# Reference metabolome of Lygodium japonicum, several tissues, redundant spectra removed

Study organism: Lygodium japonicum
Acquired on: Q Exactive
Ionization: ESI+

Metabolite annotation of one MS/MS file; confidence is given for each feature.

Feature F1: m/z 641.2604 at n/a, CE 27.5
LARGE (>20%) | 504.214 [C28H30N3O6+] / 553.246 [C32H33N4O5+ (loss of C3H4O3)] / 581.239 [C33H33N4O6+ (loss of C2H4O2)] / 609.235 [C34H33N4O7+ (loss of CH4O)] / 613.266 [C34H37N4O7+ (loss of CO)] / 641.260 [precursor]
MEDIUM (5-20%) | 225.102 [C14H13N2O+] / 227.117 / 229.097 [C13H13N2O2+] / 257.092 [C14H13N2O3+] / 301.155 [C17H21N2O3+] / 325.156 [C19H21N2O3+] / 342.124 [C21H16N3O2+] / 444.195 / 451.172 [C33H23O2+] / 563.229 [C33H31N4O5+ (loss of C2H6O3)] / 582.244 / 623.250 [C35H35N4O7+ (loss of H2O)]
Assignment: Likely formula C35H36N4O8 ([M+H]+, ion C35H37N4O8+).

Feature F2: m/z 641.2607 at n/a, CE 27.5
LARGE (>20%) | 553.245 [C32H33N4O5+ (loss of C3H4O3)] / 581.240 [C33H33N4O6+ (loss of C2H4O2)] / 609.234 [C34H33N4O7+ (loss of CH4O)] / 641.260 [precursor]
MEDIUM (5-20%) | 67.055 [C5H7+] / 229.096 / 249.102 [C16H13N2O+] / 257.092 [C14H13N2O3+] / 356.140 [C22H18N3O2+] / 444.196 / 451.172 / 474.168 / 504.214 [C28H30N3O6+] / 563.229 [C33H31N4O5+ (loss of C2H6O3)] / 582.245 / 610.240 / 613.268 [C34H37N4O7+ (loss of CO)] / 623.247
Assignment: Likely formula C35H36N4O8 ([M+H]+, ion C35H37N4O8+).

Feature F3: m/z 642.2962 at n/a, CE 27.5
LARGE (>20%) | 283.154 [C15H23O5+]
MEDIUM (5-20%) | 55.055 [C4H7+] / 61.029 [C2H5O2+] / 79.055 [C6H7+] / 81.034 [C5H5O+] / 81.071 [C6H9+] / 85.029 [C4H5O2+] / 91.040 [C3H7O3+] / 93.070 [C7H9+] / 97.029 [C5H5O2+] / 107.086 [C8H11+] / 135.117 [C10H15+] / 145.101 [C11H13+] / 163.112 [C11H15O+] / 209.117 [C12H17O3+] / 227.128 [C12H19O4+] / 284.157 / 353.160 [C18H25O7+]
Assignment: Likely formula C27H44O16 ([M+NH4]+, ion C27H48NO16+).
